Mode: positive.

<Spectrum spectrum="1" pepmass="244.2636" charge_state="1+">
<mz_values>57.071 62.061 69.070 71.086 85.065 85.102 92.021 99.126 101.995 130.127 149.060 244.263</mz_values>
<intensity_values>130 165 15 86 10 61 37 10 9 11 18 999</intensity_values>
<label>"C4H9+" "C2H8NO+" "C5H9+" "C5H11+" "C5H9O+" "C6H13+" "" "" "" "" "" "C15H34NO+ precursor"</label>
</Spectrum>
Likely formula C15H33NO ([M+H]+, ion C15H34NO+). Estimated probability 0.97. It comes off at 2.5 min.
Ranked candidates for C15H33NO [M+H]+: 15% 2-(tridecan-2-ylamino)ethanol, CCCCCCCCCCCC(C)NCCO; 85% something else

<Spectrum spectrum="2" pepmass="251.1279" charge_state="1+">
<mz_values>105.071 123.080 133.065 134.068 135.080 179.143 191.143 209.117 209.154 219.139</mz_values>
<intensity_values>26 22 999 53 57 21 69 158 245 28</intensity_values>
<label>"" "" "C9H9O+" "" "C9H11O+" "" "" "C12H17O3+ (loss of C2H2O)" "" ""</label>
</Spectrum>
Likely formula C14H18O4 ([M+H]+, ion C14H19O4+). Estimated probability 0.90. It comes off at 2.6 min.

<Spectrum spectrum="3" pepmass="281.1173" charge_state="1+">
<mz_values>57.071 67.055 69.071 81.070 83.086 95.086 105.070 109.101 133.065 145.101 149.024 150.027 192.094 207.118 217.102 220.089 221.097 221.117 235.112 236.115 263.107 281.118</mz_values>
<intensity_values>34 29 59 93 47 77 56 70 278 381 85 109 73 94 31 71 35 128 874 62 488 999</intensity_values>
<label>"" "" "C5H9+" "C6H9+" "C6H11+" "C7H11+" "C8H9+" "" "C9H9O+" "C11H13+" "C8H5O3+" "" "" "C16H15+ (loss of C2H2O3)" "" "" "" "" "C17H15O+ (loss of CH2O2)" "" "C18H15O2+ (loss of H2O)" "C18H17O3+ precursor"</label>
</Spectrum>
Likely formula C18H16O3 ([M+H]+, ion C18H17O3+). Estimated probability 0.92. It comes off at 2.6 min.

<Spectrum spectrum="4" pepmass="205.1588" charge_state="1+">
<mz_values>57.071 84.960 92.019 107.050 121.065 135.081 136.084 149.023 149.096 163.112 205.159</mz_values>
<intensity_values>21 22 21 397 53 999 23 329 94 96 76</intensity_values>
<label>"" "" "" "C7H7O+ (loss of C7H14)" "C8H9O+ (loss of C6H12)" "C9H11O+ (loss of C5H10)" "" "" "C10H13O+ (loss of C4H8)" "C11H15O+ (loss of C3H6)" "C14H21O+ precursor"</label>
</Spectrum>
The ion is C14H21O+. Estimated probability 1.00. It comes off at 2.6 min.

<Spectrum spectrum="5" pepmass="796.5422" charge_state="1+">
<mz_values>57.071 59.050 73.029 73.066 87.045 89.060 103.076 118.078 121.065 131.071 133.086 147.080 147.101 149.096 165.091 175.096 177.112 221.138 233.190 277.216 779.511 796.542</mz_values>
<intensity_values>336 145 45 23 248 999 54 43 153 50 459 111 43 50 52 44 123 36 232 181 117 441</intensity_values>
<label>"C4H9+" "C3H7O+" "C3H5O2+" "" "C4H7O2+" "C4H9O2+" "C5H11O2+" "" "C8H9O+" "C6H11O3+" "C6H13O3+" "C10H11O+" "C7H15O3+" "C10H13O+" "C10H13O2+" "C8H15O4+" "C8H17O4+" "" "C16H25O+" "" "" "C40H78NO14+ precursor"</label>
</Spectrum>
Likely formula C40H74O14 ([M+NH4]+, ion C40H78NO14+). Estimated probability 0.96. It comes off at 2.6 min.
Ranked candidates for C40H74O14 [M+NH4]+: 48% Triton X-100.13, CC(C)(C)CC(C)(C)c1ccc(OCCOCCOCCOCCOCCOCCOCCOCCOCCOCCOCCOCCOCCO)cc1; 15% CCCCCCCCc1ccc(OCCOCCOCCOCCOCCOCCOCCOCCOCCOCCOCCOCCOCCO)cc1; 37% something else

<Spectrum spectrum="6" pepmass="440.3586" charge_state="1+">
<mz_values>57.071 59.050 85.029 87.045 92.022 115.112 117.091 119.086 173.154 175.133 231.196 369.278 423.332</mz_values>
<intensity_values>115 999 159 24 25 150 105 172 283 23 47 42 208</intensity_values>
<label>"C4H9+" "C3H7O+" "C4H5O2+" "" "" "C7H15O+" "C6H13O2+" "C9H11+" "C10H21O2+" "" "C13H27O3+" "" ""</label>
</Spectrum>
Likely formula C22H46O7 ([M+NH4]+, ion C22H50NO7+). Estimated probability 0.97. It comes off at 2.7 min.
Ranked candidates for C22H46O7 [M+NH4]+: 29% CCCCOCC(C)OCC(C)OCC(C)OCC(C)OCC(C)OCC(C)O; 18% CCCCOC(C)COC(C)COC(C)COC(C)COC(C)COC(C)CO; 4% CC(C)COC(C)COC(C)COC(C)COC(C)COC(C)COC(C)CO; 49% something else

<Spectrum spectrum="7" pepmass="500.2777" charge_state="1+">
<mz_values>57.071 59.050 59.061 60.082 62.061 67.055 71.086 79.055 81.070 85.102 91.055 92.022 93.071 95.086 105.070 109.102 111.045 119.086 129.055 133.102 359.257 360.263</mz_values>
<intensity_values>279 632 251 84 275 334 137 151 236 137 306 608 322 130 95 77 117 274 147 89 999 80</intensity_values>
<label>"C4H9+" "C3H7O+" "" "" "C2H8NO+" "C5H7+" "C5H11+" "C6H7+" "C6H9+" "C6H13+" "C7H7+" "" "C7H9+" "C7H11+" "C8H9+" "C8H13+" "C6H7O2+" "C9H11+" "C6H9O3+" "C10H13+" "" ""</label>
</Spectrum>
Fragments are those of a lysophosphatidylethanolamine. Mass fits LPE 20:5, C25H42NO7P, as [M+H]+. It comes off at 2.8 min.

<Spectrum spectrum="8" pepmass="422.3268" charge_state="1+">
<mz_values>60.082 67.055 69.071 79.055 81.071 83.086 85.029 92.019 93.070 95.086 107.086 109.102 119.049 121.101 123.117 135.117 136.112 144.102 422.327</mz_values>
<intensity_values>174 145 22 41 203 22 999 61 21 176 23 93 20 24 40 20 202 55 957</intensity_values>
<label>"C3H10N+" "C5H7+" "" "C6H7+" "C6H9+" "" "C4H5O2+" "" "" "C7H11+" "" "C8H13+" "" "" "C9H15+" "" "C9H14N+" "C7H14NO2+" "C25H44NO4+ precursor"</label>
</Spectrum>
The ion is C25H44NO4+. Class: Fatty Acyls. Estimated probability 1.00. It comes off at 2.8 min.

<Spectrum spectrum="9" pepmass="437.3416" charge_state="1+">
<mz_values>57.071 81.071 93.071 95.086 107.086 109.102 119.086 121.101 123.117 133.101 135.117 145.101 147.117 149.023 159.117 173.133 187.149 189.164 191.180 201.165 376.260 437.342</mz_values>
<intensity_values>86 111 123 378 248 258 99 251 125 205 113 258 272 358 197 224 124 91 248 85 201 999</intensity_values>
<label>"C4H9+" "C6H9+" "C7H9+" "C7H11+" "C8H11+" "C8H13+" "C9H11+" "C9H13+" "C9H15+" "C10H13+" "C10H15+" "C11H13+" "C11H15+" "" "C12H15+" "C13H17+" "C14H19+" "C14H21+" "C14H23+" "C15H21+" "" "C30H45O2+ precursor"</label>
</Spectrum>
The ion is C30H45O2+. Class: Prenol lipids. Estimated probability 0.99. It comes off at 2.8 min.

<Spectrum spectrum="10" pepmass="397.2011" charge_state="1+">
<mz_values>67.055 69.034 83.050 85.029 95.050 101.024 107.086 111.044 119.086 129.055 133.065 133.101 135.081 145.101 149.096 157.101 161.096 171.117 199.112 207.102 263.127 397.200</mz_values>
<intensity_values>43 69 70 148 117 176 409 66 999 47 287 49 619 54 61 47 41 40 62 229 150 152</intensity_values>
<label>"C5H7+" "C4H5O+" "C5H7O+" "C4H5O2+" "C6H7O+" "C4H5O3+" "C8H11+" "C6H7O2+" "C9H11+" "C6H9O3+" "C9H9O+" "C10H13+" "C9H11O+" "C11H13+" "C10H13O+" "C12H13+" "C11H13O+" "C13H15+" "C14H15O+" "C12H15O3+" "" "C24H29O5+ precursor"</label>
</Spectrum>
Best ion formula, uncertain: C24H29O5+. Estimated probability 0.74. It comes off at 2.8 min.

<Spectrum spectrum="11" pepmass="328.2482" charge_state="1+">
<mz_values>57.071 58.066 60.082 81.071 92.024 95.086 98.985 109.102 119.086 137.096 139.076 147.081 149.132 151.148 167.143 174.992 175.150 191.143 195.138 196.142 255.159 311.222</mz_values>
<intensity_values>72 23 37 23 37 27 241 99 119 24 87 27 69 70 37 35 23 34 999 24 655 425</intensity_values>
<label>"C4H9+" "" "" "" "" "" "" "C8H13+" "C9H11+" "" "C8H11O2+" "" "C11H17+" "C11H19+" "" "" "" "" "C12H19O2+" "" "C14H23O4+ (loss of C4H11N)" ""</label>
</Spectrum>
Likely formula C18H30O4 ([M+NH4]+, ion C18H34NO4+). Estimated probability 0.95. It comes off at 2.9 min.

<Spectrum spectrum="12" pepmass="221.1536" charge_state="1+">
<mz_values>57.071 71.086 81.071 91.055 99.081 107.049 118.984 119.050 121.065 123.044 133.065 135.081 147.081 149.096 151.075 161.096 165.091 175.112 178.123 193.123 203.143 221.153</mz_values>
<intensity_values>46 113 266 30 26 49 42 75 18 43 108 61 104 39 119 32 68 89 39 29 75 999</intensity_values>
<label>"C4H9+" "C5H11+" "C6H9+" "C7H7+" "C6H11O+" "C7H7O+" "" "C8H7O+" "C8H9O+" "C7H7O2+ (loss of C7H14)" "C9H9O+ (loss of C5H12O)" "C9H11O+ (loss of C5H10O)" "C10H11O+ (loss of C4H10O)" "C10H13O+ (loss of C4H8O)" "C9H11O2+ (loss of C5H10)" "C11H13O+ (loss of C3H8O)" "C10H13O2+ (loss of C4H8)" "C12H15O+ (loss of C2H6O)" "" "C12H17O2+ (loss of C2H4)" "C14H19O+ (loss of H2O)" "C14H21O2+ precursor"</label>
</Spectrum>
Likely formula C14H20O2 ([M+H]+, ion C14H21O2+). Estimated probability 0.99. It comes off at 2.9 min.
Ranked candidates for C14H20O2 [M+H]+: 34% 1-(4-ethoxyphenyl)-4-methylpentan-1-one, CCOc1ccc(C(=O)CCC(C)C)cc1; 4% 1-(2-ethoxyphenyl)-4-methylpentan-1-one, CCOc1ccccc1C(=O)CCC(C)C; 62% something else

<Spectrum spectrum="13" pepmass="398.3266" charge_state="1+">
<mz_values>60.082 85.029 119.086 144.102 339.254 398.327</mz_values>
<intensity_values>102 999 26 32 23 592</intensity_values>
<label>"C3H10N+" "C4H5O2+" "" "" "" "C23H44NO4+ precursor"</label>
</Spectrum>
The ion is C23H44NO4+. Estimated probability 1.00. It comes off at 3.0 min.

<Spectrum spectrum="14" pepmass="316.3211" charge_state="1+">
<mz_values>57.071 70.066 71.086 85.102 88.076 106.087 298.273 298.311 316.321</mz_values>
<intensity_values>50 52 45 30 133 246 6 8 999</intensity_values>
<label>"C4H9+" "" "C5H11+" "C6H13+" "" "" "" "" "C19H42NO2+ precursor"</label>
</Spectrum>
The ion is C19H42NO2+. Estimated probability 1.00. It comes off at 3.1 min.

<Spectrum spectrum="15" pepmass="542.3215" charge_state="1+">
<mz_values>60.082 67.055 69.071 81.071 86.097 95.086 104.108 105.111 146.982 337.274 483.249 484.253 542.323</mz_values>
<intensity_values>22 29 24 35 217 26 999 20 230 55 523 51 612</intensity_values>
<label>"" "" "" "" "C5H12N+" "" "C5H14NO+" "" "C2H5NaO4P+" "" "C23H41NaO7P+ (loss of C3H9N)" "" "C26H50NNaO7P+ precursor"</label>
</Spectrum>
The ion is C26H50NNaO7P+. Estimated probability 0.99. It comes off at 3.3 min.

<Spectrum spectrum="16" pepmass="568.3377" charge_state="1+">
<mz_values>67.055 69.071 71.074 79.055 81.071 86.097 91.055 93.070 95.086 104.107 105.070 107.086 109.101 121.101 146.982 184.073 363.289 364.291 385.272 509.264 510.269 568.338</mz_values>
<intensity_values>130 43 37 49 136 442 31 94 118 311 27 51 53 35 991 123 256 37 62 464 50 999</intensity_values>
<label>"C5H7+" "C5H9+" "" "C6H7+" "C6H9+" "C5H12N+" "" "C7H9+" "C7H11+" "C5H14NO+" "" "C8H11+" "C8H13+" "" "C2H5NaO4P+" "" "C21H40NaO3+" "" "" "C25H43NaO7P+ (loss of C3H9N)" "" "C28H52NNaO7P+ precursor"</label>
</Spectrum>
[M+Na]+ of LPC 20:3, C28H52NO7P. Estimated probability 0.91. It comes off at 3.4 min.

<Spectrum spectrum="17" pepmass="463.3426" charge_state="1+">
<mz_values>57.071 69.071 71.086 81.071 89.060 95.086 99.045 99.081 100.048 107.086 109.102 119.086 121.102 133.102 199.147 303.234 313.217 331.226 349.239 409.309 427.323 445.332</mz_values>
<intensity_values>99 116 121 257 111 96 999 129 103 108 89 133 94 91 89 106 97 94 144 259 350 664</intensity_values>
<label>"C4H9+" "C5H9+" "C5H11+" "C6H9+" "" "C7H11+" "C5H7O2+" "C6H11O+" "" "C8H11+" "C8H13+" "C9H11+" "C9H13+" "C10H13+" "" "C20H31O2+" "" "" "C21H33O4+" "" "C28H43O3+ (loss of 2 H2O)" "C28H45O4+ (loss of H2O)"</label>
</Spectrum>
Precursor ion composition C28H47O5+; no structure assigned. It comes off at 3.4 min.

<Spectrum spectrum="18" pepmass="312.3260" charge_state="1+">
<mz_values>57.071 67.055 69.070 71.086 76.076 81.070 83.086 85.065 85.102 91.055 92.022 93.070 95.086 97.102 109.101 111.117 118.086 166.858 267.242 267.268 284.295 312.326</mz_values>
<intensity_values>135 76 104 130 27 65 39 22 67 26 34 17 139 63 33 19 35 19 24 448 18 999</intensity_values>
<label>"C4H9+" "C5H7+" "C5H9+" "C5H11+" "C3H10NO+" "C6H9+" "C6H11+" "C5H9O+" "C6H13+" "" "" "" "C7H11+" "C7H13+" "C8H13+" "C8H15+" "" "" "" "C18H35O+ (loss of C2H7N)" "" "C20H42NO+ precursor"</label>
</Spectrum>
The ion is C20H42NO+. Estimated probability 0.98. It comes off at 3.5 min.

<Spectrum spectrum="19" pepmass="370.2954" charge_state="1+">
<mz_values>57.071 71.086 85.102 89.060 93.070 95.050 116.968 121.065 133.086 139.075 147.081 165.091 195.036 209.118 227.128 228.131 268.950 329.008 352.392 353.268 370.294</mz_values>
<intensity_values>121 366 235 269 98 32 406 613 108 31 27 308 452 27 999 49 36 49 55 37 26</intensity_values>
<label>"C4H9+" "C5H11+" "C6H13+" "" "C7H9+" "" "" "C8H9O+" "" "" "" "C10H13O2+" "" "" "C12H19O4+" "" "" "" "" "" "C21H40NO4+ precursor"</label>
</Spectrum>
Likely formula C21H36O4 ([M+NH4]+, ion C21H40NO4+). Estimated probability 0.98. It comes off at 3.6 min.

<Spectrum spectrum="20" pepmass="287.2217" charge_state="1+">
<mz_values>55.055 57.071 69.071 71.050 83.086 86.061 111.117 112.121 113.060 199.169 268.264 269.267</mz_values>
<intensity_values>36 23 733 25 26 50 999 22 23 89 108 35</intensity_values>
<label>"" "" "C5H9+" "" "" "" "C8H15+" "" "" "C12H23O2+ (loss of C4H8O2)" "" ""</label>
</Spectrum>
Best structure, with high confidence: 2,2,4-Trimethyl-1,3-pentadienol diisobutyrate, CC(C)C(=O)OCC(C)(C)C(OC(=O)C(C)C)C(C)C (C16H30O4, [M+H]+). Class: Carboxylic acids and derivatives. Estimated probability 0.92. It comes off at 3.6 min.
Ranked candidates for C16H30O4 [M+H]+: 92% 2,2,4-Trimethyl-1,3-pentadienol diisobutyrate, CC(C)C(=O)OCC(C)(C)C(OC(=O)C(C)C)C(C)C; 8% something else

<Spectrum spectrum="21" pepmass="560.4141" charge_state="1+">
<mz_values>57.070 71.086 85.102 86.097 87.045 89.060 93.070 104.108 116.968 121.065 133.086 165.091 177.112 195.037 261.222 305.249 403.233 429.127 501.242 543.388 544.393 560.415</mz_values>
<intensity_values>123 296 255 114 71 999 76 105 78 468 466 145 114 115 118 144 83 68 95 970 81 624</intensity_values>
<label>"C4H9+" "C5H11+" "C6H13+" "" "C4H7O2+" "" "C7H9+" "" "" "C8H9O+" "" "C10H13O2+" "" "" "C18H29O+" "C20H33O2+" "" "" "" "" "" "C30H58NO8+ precursor"</label>
</Spectrum>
Likely formula C30H54O8 ([M+NH4]+, ion C30H58NO8+). Estimated probability 0.95. It comes off at 3.7 min.

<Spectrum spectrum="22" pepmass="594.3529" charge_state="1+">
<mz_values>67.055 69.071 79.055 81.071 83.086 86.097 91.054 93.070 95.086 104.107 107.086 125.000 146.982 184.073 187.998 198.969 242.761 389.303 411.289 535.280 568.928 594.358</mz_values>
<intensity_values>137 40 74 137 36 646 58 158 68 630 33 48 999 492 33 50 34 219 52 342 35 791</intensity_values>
<label>"C5H7+" "C5H9+" "C6H7+" "C6H9+" "" "C5H12N+" "C7H7+" "C7H9+" "C7H11+" "C5H14NO+" "" "" "C2H5NaO4P+" "" "" "" "" "" "" "C27H45NaO7P+ (loss of C3H9N)" "" "C30H54NNaO7P+ precursor"</label>
</Spectrum>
[M+Na]+ of LPC 22:4, C30H54NO7P. Estimated probability 0.92. It comes off at 3.7 min.

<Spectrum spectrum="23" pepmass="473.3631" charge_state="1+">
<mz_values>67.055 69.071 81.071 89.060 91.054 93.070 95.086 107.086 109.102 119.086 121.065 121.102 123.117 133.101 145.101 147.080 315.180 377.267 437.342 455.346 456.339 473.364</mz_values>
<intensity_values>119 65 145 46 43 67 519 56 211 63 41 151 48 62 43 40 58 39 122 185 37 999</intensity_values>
<label>"C5H7+" "C5H9+" "C6H9+" "" "C7H7+" "C7H9+" "C7H11+" "C8H11+" "C8H13+" "C9H11+" "C8H9O+" "C9H13+" "C9H15+" "C10H13+" "" "C10H11O+" "" "" "C30H45O2+ (loss of 2 H2O)" "" "" "C30H49O4+ precursor"</label>
</Spectrum>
The ion is C30H49O4+. Estimated probability 1.00. It comes off at 3.7 min.

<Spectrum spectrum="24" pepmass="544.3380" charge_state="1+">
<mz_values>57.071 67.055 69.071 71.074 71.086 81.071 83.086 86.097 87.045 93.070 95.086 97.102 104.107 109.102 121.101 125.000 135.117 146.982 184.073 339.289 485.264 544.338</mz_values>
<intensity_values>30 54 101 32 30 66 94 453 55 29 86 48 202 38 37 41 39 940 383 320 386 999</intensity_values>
<label>"" "C5H7+" "C5H9+" "" "" "C6H9+" "C6H11+" "C5H12N+" "C4H7O2+" "" "C7H11+" "C7H13+" "C5H14NO+" "C8H13+" "" "" "C10H15+" "C2H5NaO4P+" "" "" "" "C26H52NNaO7P+ precursor"</label>
</Spectrum>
The ion is C26H52NNaO7P+. Estimated probability 0.99. It comes off at 3.8 min.

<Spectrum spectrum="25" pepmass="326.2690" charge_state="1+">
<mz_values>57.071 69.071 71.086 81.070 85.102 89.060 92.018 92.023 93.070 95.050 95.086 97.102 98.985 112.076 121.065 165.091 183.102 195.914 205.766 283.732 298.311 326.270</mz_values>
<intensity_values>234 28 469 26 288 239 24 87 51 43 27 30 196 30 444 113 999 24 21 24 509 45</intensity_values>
<label>"C4H9+" "" "C5H11+" "" "C6H13+" "" "" "" "C7H9+" "C6H7O+" "" "" "" "" "C8H9O+" "C10H13O2+" "C10H15O3+" "" "" "" "" "C19H36NO3+ precursor"</label>
</Spectrum>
Likely formula C19H32O3 ([M+NH4]+, ion C19H36NO3+). Estimated probability 0.94. It comes off at 3.8 min.
Ranked candidates for C19H32O3 [M+NH4]+: 13% 2-[2-[4-(2-methyloctan-2-yl)phenoxy]ethoxy]ethanol, CCCCCCC(C)(C)c1ccc(OCCOCCO)cc1; 5% 2-[2-[4-(3,6-dimethylheptan-3-yl)phenoxy]ethoxy]ethanol, CCC(C)(CCC(C)C)c1ccc(OCCOCCO)cc1; 4% 2-[2-(4-nonan-2-ylphenoxy)ethoxy]ethanol, CCCCCCCC(C)c1ccc(OCCOCCO)cc1; 78% something else

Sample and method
Sample origin: Homo sapiens
Acquired on: Q-Exactive MS
Study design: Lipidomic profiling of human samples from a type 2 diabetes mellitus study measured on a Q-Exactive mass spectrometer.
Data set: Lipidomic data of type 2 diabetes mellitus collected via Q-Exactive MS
